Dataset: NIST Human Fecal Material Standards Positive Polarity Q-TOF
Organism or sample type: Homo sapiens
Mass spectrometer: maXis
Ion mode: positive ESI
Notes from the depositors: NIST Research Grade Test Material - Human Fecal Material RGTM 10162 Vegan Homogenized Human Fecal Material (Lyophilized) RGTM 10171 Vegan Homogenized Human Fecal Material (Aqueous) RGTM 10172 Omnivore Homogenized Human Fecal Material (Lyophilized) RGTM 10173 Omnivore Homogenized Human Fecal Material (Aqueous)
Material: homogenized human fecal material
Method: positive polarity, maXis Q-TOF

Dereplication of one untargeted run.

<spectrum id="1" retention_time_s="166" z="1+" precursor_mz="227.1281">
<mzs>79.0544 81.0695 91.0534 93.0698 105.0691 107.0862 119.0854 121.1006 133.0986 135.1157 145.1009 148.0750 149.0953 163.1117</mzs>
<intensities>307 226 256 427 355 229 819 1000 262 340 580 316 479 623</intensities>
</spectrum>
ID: C12H19O4+; most likely C12H18O4 as [M+H]+. No structure assigned. (p = 0.74)

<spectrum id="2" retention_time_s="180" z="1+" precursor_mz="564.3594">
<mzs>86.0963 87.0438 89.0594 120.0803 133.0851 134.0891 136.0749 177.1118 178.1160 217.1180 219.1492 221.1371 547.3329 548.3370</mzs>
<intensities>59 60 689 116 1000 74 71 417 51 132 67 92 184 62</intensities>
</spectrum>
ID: The ion is C24H54NO13+. Class: Organooxygen compounds. (p = 1.00)

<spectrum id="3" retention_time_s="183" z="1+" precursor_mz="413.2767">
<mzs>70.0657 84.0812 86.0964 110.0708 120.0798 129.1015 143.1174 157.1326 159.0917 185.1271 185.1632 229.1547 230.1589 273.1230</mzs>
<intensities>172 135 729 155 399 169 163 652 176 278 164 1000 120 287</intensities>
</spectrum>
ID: C20H37N4O5+; most likely C20H36N4O5 as [M+H]+. No structure assigned. Class: Polypeptides. (p = 0.96)

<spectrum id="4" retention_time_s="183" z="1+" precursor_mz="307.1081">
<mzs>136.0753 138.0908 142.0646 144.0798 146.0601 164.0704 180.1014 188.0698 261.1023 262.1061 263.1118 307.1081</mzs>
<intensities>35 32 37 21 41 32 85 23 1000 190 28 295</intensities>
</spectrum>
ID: C18H15N2O3+; most likely C18H14N2O3 as [M+H]+. No structure assigned. (p = 0.92)

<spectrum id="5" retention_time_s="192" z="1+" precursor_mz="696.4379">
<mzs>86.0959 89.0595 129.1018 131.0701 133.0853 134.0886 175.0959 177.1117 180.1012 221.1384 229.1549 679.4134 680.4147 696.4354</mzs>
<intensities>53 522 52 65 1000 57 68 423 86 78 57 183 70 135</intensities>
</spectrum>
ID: The ion is C30H66NO16+. Class: Organooxygen compounds. (p = 0.99)

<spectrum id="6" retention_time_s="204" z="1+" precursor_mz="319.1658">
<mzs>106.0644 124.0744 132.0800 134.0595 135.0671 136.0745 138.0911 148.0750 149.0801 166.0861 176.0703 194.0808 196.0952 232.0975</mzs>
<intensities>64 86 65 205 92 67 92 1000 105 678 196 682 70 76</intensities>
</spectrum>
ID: C17H23N2O4+; most likely C17H22N2O4 as [M+H]+. No structure assigned. (p = 0.86)

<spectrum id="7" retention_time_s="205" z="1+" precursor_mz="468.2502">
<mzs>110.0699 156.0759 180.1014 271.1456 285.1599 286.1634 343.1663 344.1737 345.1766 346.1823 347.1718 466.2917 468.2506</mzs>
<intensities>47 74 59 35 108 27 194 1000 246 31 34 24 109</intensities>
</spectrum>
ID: The ion is C26H34N3O5+. May be an in-source fragment. (p = 0.94)

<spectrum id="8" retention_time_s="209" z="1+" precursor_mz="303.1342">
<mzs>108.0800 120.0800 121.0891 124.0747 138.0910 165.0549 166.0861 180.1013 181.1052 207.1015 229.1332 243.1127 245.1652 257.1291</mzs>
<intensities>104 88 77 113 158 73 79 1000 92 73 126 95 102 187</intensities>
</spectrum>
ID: C16H19N2O4+; most likely C16H18N2O4 as [M+H]+. No structure assigned. (p = 0.92)

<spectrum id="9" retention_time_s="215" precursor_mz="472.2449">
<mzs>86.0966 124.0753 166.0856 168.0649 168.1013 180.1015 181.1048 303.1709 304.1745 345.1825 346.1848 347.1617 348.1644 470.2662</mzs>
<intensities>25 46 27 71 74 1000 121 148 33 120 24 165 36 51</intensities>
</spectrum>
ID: No annotation.

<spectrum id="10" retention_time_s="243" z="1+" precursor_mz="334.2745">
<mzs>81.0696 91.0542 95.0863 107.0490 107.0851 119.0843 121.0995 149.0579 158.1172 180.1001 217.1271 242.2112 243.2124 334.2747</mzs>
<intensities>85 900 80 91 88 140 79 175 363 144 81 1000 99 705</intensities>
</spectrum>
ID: Peaks explained: 242.2112 C14H28NO2+, 158.1172 C8H16NO2+, 119.0843 C9H11+, 91.0542 C7H7+. C21H36NO2+; most likely C21H36NO2 as [M]+. No structure assigned. (p = 0.92)

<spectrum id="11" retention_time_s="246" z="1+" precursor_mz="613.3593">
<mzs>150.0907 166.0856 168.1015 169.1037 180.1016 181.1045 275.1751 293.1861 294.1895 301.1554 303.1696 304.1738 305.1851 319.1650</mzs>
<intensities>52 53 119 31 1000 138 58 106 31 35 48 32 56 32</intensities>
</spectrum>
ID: The ion is C33H49N4O7+. Class: Tetrapyrroles and derivatives. (p = 0.92)

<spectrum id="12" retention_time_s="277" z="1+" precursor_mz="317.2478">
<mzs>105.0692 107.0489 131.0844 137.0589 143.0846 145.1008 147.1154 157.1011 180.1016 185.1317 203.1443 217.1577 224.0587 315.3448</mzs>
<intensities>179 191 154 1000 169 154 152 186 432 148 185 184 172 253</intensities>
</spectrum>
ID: The ion is C21H33O2+. (p = 1.00)

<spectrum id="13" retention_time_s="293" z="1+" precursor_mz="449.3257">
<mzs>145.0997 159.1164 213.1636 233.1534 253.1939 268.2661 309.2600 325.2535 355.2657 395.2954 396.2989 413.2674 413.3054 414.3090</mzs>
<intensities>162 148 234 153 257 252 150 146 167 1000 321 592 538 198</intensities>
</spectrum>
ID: Assigned ions: 413.3054 C27H41O3+, 395.2954 C27H39O2+, 213.1636 C16H21+, 145.0997 C11H13+. The ion is C27H45O5+. Class: Steroids and steroid derivatives. (p = 0.99)

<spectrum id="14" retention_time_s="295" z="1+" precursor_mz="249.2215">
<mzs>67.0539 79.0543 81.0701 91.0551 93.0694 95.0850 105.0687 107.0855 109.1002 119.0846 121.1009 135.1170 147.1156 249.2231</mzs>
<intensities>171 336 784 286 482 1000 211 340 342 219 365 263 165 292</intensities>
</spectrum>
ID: Fragment formulas: 121.1009 C9H13+, 95.0850 C7H11+, 93.0694 C7H9+, 81.0701 C6H9+. The ion is C17H29O+. (p = 1.00)

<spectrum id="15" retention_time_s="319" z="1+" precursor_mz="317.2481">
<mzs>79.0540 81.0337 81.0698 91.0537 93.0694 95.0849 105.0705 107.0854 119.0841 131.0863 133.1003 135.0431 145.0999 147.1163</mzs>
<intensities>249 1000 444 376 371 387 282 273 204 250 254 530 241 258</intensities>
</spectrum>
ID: Fragments: 135.0431 C8H7O2+, 81.0698 C6H9+, 81.0337 C5H5O+. The ion is C21H33O2+. (p = 0.99).
Chance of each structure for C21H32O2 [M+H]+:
CCCCCC(=O)C=CC=CCCCCCCCc1ccco1 (in silico) 0.11
none of these 0.89

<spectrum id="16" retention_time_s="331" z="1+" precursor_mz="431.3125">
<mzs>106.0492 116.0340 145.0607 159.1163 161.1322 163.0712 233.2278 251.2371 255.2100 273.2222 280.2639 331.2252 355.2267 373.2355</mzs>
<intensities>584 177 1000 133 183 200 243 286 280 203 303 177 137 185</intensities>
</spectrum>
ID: Fragment formulas: 280.2639 C18H34NO+, 255.2100 C19H27+, 251.2371 C17H31O+, 163.0712 C5H11N2O4+, 145.0607 C5H9N2O3+, 106.0492 C3H8NO3+. C22H43N2O6+; most likely C22H42N2O6 as [M+H]+. No structure assigned. Class: Carboxylic acids and derivatives. (p = 0.96).
Chance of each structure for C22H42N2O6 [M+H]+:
N-3-hydroxy-13-methyl-hexadecanoyl glycyl-serine, CC(C)CCCCCCCCCCCC(O)CC(=O)NCC(=O)NC(CO)C(=O)O 0.30
CCCCCCCCCCCCCCC(O)CC(=O)NCC(=O)NC(CO)C(=O)O (in silico) 0.05
none of these 0.65

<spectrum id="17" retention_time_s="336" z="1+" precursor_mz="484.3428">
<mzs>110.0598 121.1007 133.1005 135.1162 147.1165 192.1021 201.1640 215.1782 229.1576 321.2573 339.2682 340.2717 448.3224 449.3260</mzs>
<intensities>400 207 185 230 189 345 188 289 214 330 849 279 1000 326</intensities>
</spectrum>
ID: Fragment formulas: 448.3224 C30H42NO2+, 339.2682 C24H35O+. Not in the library, but it fragments like Phe-DCA (CC(CCC(=O)NC(Cc1ccccc1)C(=O)O)C1CCC2C3CCC4CC(O)CCC4(C)C3CC(O)C12C) offset by -56.0262 = -C3H4O. Formula C30H45NO4, [M+H]+. The formula is firmer than the structure.

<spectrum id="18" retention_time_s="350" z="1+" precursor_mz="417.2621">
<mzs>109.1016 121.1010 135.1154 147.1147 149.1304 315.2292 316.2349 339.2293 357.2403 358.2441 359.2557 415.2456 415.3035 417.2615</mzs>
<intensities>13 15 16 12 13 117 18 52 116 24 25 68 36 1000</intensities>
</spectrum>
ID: C23H38NaO5+; most likely C23H38O5 as [M+Na]+. No structure assigned. (p = 0.91)

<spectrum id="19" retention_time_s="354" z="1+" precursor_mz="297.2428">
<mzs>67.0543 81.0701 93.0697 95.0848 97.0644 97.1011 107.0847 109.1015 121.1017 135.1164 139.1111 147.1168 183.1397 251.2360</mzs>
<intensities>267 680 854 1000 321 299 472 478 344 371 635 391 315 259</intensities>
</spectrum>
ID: The ion is C18H33O3+. Class: Fatty Acyls. (p = 1.00)

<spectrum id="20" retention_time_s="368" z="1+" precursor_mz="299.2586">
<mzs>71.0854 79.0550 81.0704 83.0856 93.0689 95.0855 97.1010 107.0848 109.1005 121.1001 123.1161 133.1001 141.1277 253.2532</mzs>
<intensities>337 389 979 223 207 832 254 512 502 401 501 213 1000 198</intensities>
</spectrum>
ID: The ion is C18H35O3+. Class: Fatty Acyls. (p = 1.00)

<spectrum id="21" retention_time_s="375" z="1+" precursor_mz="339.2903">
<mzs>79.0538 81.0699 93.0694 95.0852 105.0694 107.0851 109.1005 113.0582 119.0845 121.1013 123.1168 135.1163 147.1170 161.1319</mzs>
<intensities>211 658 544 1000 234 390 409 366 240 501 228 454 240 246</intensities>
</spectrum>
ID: The ion is C21H39O3+. (p = 1.00).
Chance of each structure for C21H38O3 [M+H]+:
1,2-dihydroxyhenicosa-12,15-dien-4-one, CCCCCC=CCC=CCCCCCCCC(=O)CC(O)CO 0.13
none of these 0.87

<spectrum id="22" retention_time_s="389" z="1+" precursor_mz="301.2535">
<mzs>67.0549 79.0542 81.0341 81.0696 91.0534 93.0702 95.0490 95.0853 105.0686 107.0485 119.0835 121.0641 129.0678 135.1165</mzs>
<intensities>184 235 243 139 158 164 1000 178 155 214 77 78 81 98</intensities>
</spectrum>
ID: The ion is C21H33O+. (p = 0.99).
Chance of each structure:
2-[(1E,8Z,11Z)-heptadeca-1,8,11-trienyl]furan, CCCCCC=CCC=CCCCCCC=Cc1ccco1 as [M+H]+ 0.44
1,4-Epoxy-16-hydroxyheneicos-1,3,12,14-tetraene, CCCCCC(O)C=CC=CCCCCCCCc1ccco1 as [M+H-H2O]+ 0.09
none of these 0.47

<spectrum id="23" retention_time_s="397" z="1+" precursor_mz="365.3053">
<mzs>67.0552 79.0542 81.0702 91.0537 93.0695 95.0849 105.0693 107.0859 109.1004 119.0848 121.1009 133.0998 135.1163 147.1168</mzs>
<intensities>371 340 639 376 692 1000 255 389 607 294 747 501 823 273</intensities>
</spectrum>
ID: The ion is C23H41O3+. (p = 1.00)

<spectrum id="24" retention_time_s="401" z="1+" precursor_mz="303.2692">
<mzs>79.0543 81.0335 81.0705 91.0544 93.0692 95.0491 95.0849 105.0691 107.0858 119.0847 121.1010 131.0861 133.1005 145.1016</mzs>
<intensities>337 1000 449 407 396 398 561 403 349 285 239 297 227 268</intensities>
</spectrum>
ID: Assigned ions: 95.0849 C7H11+, 81.0335 C5H5O+. The ion is C21H35O+. (p = 1.00).
Chance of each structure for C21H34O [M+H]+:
2-[(8Z,11Z)-heptadeca-8,11-dienyl]furan, CCCCCC=CCC=CCCCCCCCc1ccco1 0.11
none of these 0.89

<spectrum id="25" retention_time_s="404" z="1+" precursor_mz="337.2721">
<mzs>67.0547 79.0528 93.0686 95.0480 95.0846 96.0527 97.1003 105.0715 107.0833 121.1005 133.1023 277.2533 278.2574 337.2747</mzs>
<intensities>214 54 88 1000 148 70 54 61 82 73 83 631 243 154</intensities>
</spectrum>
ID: C19H38NaO3+; most likely C19H38O3 as [M+Na]+. No structure assigned. Class: Fatty Acyls. This ion alone may not settle the call. (p = 0.92)

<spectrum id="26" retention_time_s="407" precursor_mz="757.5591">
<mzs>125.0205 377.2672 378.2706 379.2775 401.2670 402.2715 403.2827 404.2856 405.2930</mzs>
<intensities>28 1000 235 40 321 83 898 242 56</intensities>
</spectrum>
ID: No annotation.

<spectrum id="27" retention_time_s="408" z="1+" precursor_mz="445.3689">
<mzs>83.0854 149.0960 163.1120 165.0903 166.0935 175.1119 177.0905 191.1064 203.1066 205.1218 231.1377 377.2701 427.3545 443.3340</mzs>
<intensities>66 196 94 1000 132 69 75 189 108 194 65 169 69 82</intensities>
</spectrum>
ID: The ion is C29H49O3+. Class: Prenol lipids. (p = 1.00)

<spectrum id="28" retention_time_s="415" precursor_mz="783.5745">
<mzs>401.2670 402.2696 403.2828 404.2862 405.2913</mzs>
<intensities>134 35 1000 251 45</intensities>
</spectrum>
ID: Unassigned.

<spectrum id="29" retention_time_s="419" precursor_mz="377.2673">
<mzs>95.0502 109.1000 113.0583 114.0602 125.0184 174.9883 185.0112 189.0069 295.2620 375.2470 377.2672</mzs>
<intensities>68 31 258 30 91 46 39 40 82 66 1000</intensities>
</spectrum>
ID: No confident match or formula.

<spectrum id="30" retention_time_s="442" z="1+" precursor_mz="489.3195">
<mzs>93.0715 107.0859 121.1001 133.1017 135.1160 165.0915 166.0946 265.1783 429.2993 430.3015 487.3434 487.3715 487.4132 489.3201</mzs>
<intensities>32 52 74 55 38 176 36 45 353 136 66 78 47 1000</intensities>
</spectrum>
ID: C27H46NaO6+; most likely C27H46O6 as [M+Na]+. No structure assigned. Class: Prenol lipids. (p = 0.92).
Chance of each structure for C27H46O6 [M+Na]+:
CC(=O)OCCC(CCCC1(C)C(C)CCC2(C)C(COC(C)=O)CCCC12)COC(C)=O (in silico) 0.09
CC(=O)OCCCC(CCC1(C)C(C)CCC2(C)C(COC(C)=O)CCCC12)COC(C)=O (in silico) 0.04
none of these 0.87
